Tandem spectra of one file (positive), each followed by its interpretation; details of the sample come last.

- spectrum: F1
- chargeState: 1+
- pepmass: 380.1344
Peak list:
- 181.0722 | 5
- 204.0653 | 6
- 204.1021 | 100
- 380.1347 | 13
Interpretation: Composition C18H22NO8+; not identified further. Estimated probability 0.91. Energy setting: 20.
Annotated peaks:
- 204.0653 = C11H10NO3+
- 204.1021 = C12H14NO2+
- 380.1347 = C18H22NO8+ (precursor)

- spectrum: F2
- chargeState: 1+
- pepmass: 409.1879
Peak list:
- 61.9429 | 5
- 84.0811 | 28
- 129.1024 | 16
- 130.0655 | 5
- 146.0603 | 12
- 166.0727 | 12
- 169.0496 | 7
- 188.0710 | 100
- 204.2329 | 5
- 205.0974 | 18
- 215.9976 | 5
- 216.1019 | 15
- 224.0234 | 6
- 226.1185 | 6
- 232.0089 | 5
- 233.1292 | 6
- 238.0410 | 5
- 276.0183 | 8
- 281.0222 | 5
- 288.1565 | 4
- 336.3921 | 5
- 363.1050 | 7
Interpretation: Composition C22H25N4O4+; not identified further. Estimated probability 1.00. Energy setting: 30.
Chance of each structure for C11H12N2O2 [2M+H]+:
- Tryptophan, NC(Cc1c[nH]c2ccccc12)C(=O)O 30%
- something else 70%
Annotated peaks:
- 84.0811 = C5H10N+
- 129.1024 = C6H13N2O+
- 130.0655 = C9H8N+
- 146.0603 = C9H8NO+
- 169.0496 = C8H9O4+
- 188.0710 = C11H10NO2+
- 205.0974 = C11H13N2O2+
- 216.1019 = C13H14NO2+
- 226.1185 = C10H16N3O3+
- 233.1292 = C13H17N2O2+

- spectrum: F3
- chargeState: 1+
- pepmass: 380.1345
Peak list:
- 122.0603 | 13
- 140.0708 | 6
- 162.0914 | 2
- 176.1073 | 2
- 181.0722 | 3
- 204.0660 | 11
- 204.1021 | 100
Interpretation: Composition C18H22NO8+; not identified further. Estimated probability 0.91. Energy setting: 40.
Annotated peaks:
- 122.0603 = C7H8NO+
- 140.0708 = C7H10NO2+
- 204.0660 = C11H10NO3+
- 204.1021 = C12H14NO2+

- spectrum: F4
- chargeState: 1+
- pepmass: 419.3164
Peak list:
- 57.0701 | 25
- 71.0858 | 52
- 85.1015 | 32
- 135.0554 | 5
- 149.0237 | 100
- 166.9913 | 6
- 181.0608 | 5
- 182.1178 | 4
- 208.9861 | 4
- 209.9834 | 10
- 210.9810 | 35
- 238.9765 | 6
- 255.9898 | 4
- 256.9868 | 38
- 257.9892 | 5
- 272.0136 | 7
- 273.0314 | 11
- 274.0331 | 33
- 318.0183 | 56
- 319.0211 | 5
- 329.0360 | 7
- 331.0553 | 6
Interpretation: Ion C26H43O4+, likely [M+H]+ of C26H42O4; structure open. Likely class: Benzene and substituted derivatives. Estimated probability 0.93. Energy setting: 30.
Chance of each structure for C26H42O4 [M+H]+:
- Maxacalcitol, C=C1C(=CC=C2CCCC3(C)C2CCC3C(C)OCCC(C)(C)O)CC(O)CC1O 24%
- Diisononyl phthalate, CC(C)CCCCCCOC(=O)c1ccccc1C(=O)OCCCCCCC(C)C 10%
- Octyl decyl phthalate, CCCCCCCCCCOC(=O)c1ccccc1C(=O)OCCCCCCCC 4%
- something else 62%
Annotated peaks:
- 57.0701 = C4H9+
- 71.0858 = C5H11+
- 85.1015 = C6H13+
- 149.0237 = C8H5O3+

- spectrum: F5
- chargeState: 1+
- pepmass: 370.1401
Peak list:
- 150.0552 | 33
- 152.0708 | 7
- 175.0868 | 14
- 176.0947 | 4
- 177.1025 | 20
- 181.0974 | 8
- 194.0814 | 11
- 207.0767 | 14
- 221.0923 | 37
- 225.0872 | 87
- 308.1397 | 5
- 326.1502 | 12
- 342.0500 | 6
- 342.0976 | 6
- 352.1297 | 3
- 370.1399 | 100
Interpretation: Composition C19H20N3O5+; not identified further. Estimated probability 0.93. Energy setting: 20.
Annotated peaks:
- 150.0552 = C8H8NO2+
- 152.0708 = C8H10NO2+
- 175.0868 = C10H11N2O+
- 177.1025 = C10H13N2O+
- 181.0974 = C9H13N2O2+
- 194.0814 = C10H12NO3+
- 207.0767 = C10H11N2O3+
- 221.0923 = C11H13N2O3+
- 225.0872 = C10H13N2O4+
- 308.1397 = C18H18N3O2+
- 326.1502 = C18H20N3O3+
- 370.1399 = C19H20N3O5+ (precursor)

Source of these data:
Species named by the depositors: Homo sapiens
Dataset: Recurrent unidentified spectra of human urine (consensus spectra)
